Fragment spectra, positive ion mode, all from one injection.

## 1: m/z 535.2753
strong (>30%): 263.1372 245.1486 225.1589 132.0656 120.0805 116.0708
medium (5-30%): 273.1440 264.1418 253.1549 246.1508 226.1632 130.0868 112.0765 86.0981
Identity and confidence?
Composition C26H39N4O8+; not identified further. Class: Polypeptides. (p = 0.94). RT = 3.7 min.
Fragment ions: 112.0765 C6H10NO+; 116.0708 C5H10NO2+; 120.0805 C8H10N+; 130.0868 C6H12NO2+; 132.0656 C5H10NO3+; 225.1589 C12H21N2O2+; 245.1486 C11H21N2O4+; 253.1549 C13H21N2O3+; 273.1440 C12H21N2O5+

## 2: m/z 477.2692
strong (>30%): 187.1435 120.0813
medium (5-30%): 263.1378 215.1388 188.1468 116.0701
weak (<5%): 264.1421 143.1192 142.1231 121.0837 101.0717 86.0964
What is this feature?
Ion C24H37N4O6+, likely [M+H]+ of C24H36N4O6; structure open. Class: Polypeptides. (p = 0.98). RT = 3.7 min.
Fragment ions: 116.0701 C5H10NO2+; 120.0813 C8H10N+; 187.1435 C9H19N2O2+; 215.1388 C10H19N2O3+; 263.1378 C14H19N2O3+
Chance of each structure for C24H36N4O6 [M+H]+: 13% CCC(C)C(NC(=O)C(N)C(C)O)C(=O)NC(Cc1ccccc1)C(=O)N1CCCC1C(=O)O (in silico); 8% CC(C)CC(NC(=O)C(N)C(C)O)C(=O)NC(Cc1ccccc1)C(=O)N1CCCC1C(=O)O (in silico); 79% something else

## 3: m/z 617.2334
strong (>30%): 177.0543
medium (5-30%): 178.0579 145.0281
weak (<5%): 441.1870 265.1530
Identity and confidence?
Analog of Diferuloyl putrescine (COc1cc(C=CC(=O)NCCCCNC(=O)C=Cc2ccc(O)c(OC)c2)ccc1O); mass difference +176.0321, +C6H8O6. Likely C30H36N2O12, observed as [M+H]+. The formula is firmer than the structure. RT = 3.8 min.
Fragment ions: 145.0281 C9H5O2+; 177.0543 C10H9O3+; 265.1530 C14H21N2O3+; 441.1870 C20H29N2O9+

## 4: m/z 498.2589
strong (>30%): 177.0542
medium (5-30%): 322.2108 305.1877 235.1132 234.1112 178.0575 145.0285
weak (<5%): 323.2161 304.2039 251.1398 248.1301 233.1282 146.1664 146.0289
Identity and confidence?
Ion C27H36N3O6+, likely [M+H]+ of C27H35N3O6; structure open. Class: Cinnamic acids and derivatives. (p = 0.97). RT = 3.8 min.
Fragment ions: 145.0285 C9H5O2+; 177.0542 C10H9O3+; 234.1112 C13H16NO3+; 322.2108 C17H28N3O3+
Chance of each structure for C27H35N3O6 [M+H]+: 24% COc1cc(C=CC(=O)NCCCCN(CCCN)C(=O)C=Cc2ccc(O)c(OC)c2)ccc1O; 11% Di-feruloyl-spermidine, COc1cc(C=CC(=O)NCCCCNCCCNC(=O)C=Cc2ccc(O)c(OC)c2)ccc1O; 10% COc1cc(C=CC(=O)NCCCN(CCCCN)C(=O)C=Cc2ccc(O)c(OC)c2)ccc1O; 55% something else

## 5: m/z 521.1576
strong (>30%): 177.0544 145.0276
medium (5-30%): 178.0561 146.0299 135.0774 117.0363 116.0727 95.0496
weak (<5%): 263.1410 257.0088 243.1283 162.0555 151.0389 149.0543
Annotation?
Ion C24H29N2O9S+, likely [M+H]+ of C24H28N2O9S; structure open. Class: Cinnamic acids and derivatives. (p = 0.93). RT = 4.0 min.
Fragment ions: 95.0496 C6H7O+; 117.0363 C5H9OS+; 145.0276 C9H5O2+; 177.0544 C10H9O3+
Chance of each structure for C24H28N2O9S [M+H]+: 14% COc1cc(C=CC(=O)NCCCCNC(=O)C=Cc2ccc(OS(=O)(=O)O)c(OC)c2)ccc1O (in silico); 86% something else

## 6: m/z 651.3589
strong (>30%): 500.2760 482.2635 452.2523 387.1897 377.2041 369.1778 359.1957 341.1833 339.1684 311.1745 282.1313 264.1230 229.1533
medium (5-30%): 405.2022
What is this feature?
Ion C32H51N4O10+, likely [M+H]+ of C32H50N4O10; structure open. Class: Carboxylic acids and derivatives. (p = 0.94). RT = 4.0 min.
Fragment ions: 229.1533 C11H21N2O3+; 264.1230 C14H18NO4+; 311.1745 C19H23N2O2+; 339.1684 C20H23N2O3+; 359.1957 C20H27N2O4+; 387.1897 C21H27N2O5+; 405.2022 C21H29N2O6+; 452.2523 C23H36N2O7+•; 500.2760 C27H38N3O6+
Chance of each structure for C32H50N4O10 [M+H]+: 18% CC(C)CC(NC(=O)C(Cc1ccccc1)NCC(=O)C(O)C(O)C(O)CO)C(=O)NC(CC(C)C)C(=O)N1CCCC1C(=O)O (in silico); 82% something else

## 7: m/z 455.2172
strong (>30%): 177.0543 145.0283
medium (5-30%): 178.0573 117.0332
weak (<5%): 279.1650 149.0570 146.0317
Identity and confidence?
Composition C25H31N2O6+; not identified further. Class: Cinnamic acids and derivatives. (p = 1.00). RT = 4.5 min.
Fragment ions: 117.0332 C8H5O+; 145.0283 C9H5O2+; 177.0543 C10H9O3+

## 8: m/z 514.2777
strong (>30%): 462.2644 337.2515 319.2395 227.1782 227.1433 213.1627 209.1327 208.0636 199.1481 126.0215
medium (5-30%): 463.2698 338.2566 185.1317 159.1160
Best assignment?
Composition C26H44NO7S+; not identified further. Class: Steroids and steroid derivatives. (p = 0.97). RT = 4.5 min.
Fragment ions: 126.0215 C2H8NO3S+; 159.1160 C12H15+; 185.1317 C14H17+; 199.1481 C15H19+; 208.0636 C7H14NO4S+; 209.1327 C16H17+; 213.1627 C16H21+; 227.1433 C16H19O+; 227.1782 C17H23+; 337.2515 C24H33O+

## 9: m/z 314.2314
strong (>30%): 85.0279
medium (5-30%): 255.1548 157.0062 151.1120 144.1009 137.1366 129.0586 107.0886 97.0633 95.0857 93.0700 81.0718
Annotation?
Composition C17H32NO4+; not identified further. Class: Fatty Acyls. (p = 1.00). RT = 5.1 min.
Fragment ions: 85.0279 C4H5O2+; 93.0700 C7H9+; 95.0857 C7H11+; 144.1009 C7H14NO2+; 151.1120 C10H15O+

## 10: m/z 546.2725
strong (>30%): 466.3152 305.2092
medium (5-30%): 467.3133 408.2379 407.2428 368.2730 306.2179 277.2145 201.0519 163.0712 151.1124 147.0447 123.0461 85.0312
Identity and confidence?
Ion C26H44NO9S+, likely [M+H]+ of C26H43NO9S; structure open. (p = 0.91). RT = 5.2 min.
Fragment ions: 147.0447 C9H7O2+; 151.1124 C10H15O+; 277.2145 C18H29O2+; 305.2092 C19H29O3+; 306.2179 C19H30O3+•; 407.2428 C23H35O6+; 408.2379 C22H34NO6+; 466.3152 C26H44NO6+
Chance of each structure for C26H43NO9S [M+H]+: 22% C[N+](C)(C)CC(CC(=O)[O-])OC(=O)CCCCCCCCCCCCc1cc(O)cc(OS(=O)(=O)O)c1 (in silico); 78% something else

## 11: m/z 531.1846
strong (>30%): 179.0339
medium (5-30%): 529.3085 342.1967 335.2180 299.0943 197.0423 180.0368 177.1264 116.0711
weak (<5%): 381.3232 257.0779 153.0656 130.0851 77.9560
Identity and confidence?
Composition C27H31O11+; not identified further. (p = 0.96). RT = 5.4 min.
Fragment ions: 177.1264 C12H17O+; 179.0339 C9H7O4+

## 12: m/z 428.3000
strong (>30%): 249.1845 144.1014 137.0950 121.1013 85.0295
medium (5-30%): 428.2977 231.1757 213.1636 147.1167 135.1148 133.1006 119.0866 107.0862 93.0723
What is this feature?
Fragments are those of a acylcarnitine. Mass fits CAR 16:2;O2, C23H41NO6, as [M+H]+. The places of the oxygens and of any double bond are not determined. RT = 5.4 min.
Fragment ions: 107.0862 C8H11+; 121.1013 C9H13+; 133.1006 C10H13+; 144.1014 C7H14NO2+; 147.1167 C11H15+; 213.1636 C16H21+; 249.1845 C16H25O2+; 428.2977 C23H42NO6+ (precursor)

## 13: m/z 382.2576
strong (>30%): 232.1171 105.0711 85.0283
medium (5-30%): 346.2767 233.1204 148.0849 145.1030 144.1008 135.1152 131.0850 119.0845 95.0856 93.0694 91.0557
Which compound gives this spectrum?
acylcarnitine; CAR 14:3;O; C21H35NO5; [M+H]+. RT = 5.5 min.
Fragment ions: 85.0283 C4H5O2+; 93.0694 C7H9+; 95.0856 C7H11+; 119.0845 C9H11+; 131.0850 C10H11+; 144.1008 C7H14NO2+; 232.1171 C10H18NO5+

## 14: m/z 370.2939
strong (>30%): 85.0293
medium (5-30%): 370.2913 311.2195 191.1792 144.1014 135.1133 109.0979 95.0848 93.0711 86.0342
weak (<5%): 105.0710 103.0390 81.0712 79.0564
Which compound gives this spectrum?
Lipid: CAR 14:1 (C21H39NO4, [M+H]+). RT = 6.7 min.
Fragment ions: 85.0293 C4H5O2+; 95.0848 C7H11+; 103.0390 C4H7O3+; 144.1014 C7H14NO2+; 191.1792 C14H23+; 370.2913 C21H40NO4+ (precursor)

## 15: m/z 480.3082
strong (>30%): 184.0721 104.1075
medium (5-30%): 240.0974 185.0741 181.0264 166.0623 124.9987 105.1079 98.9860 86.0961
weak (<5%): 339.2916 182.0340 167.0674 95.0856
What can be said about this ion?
LPC 15:1, C23H46NO7P, [M+H]+; lysophosphatidylcholine by its class-specific fragments. RT = 6.9 min.
Fragment ions: 86.0961 C5H12N+; 95.0856 C7H11+; 104.1075 C5H14NO+; 124.9987 C2H6O4P+; 166.0623 C5H13NO3P+; 181.0264 C5H10O5P+; 184.0721 C9H12O4+•

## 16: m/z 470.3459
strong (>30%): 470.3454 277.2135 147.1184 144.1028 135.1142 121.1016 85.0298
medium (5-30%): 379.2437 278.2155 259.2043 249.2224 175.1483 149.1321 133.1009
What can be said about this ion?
[M+H]+ of CAR 19:2;O2, C26H47NO6 (rule-based lipid annotation). RT = 6.9 min.
Fragment ions: 121.1016 C9H13+; 133.1009 C10H13+; 149.1321 C11H17+; 175.1483 C13H19+; 249.2224 C17H29O+; 470.3454 C26H48NO6+ (precursor)

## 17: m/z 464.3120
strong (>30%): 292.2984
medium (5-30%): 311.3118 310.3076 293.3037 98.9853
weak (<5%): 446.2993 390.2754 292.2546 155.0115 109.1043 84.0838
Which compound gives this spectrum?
LPE O-18:2, C23H46NO6P, [M+H]+ (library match). Class: ether lysophosphatidylethanolamine. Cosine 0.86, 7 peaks. RT = 6.9 min.
Fragment ions: 292.2984 C20H38N+; 390.2754 C20H41NO4P+

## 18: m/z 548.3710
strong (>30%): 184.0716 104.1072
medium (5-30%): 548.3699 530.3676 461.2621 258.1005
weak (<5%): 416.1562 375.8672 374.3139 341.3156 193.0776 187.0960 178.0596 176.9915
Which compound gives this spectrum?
[M+H]+ of LPC 20:2, C28H54NO7P (rule-based lipid annotation). RT = 7.0 min.
Fragment ions: 104.1072 C5H14NO+; 548.3699 C28H55NO7P+ (precursor)

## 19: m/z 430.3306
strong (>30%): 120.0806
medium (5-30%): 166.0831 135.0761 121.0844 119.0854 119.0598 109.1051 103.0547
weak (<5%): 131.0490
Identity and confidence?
Ion C27H44NO3+, likely [M+H]+ of C27H43NO3; structure open. Class: Carboxylic acids and derivatives. (p = 0.97). RT = 8.7 min.
Fragment ions: 103.0547 C8H7+; 119.0854 C9H11+; 120.0806 C8H10N+; 131.0490 C9H7O+

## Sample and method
Source: Mus musculus
MS platform: maXis
Extract: methanol-water (7:3)
Material: feces
Background: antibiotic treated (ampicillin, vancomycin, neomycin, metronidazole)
Health: healthy
Method: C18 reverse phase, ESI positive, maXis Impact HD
Treatment: gavage of Taurocholic acid
Study: Antibiotic Mice All Tissue
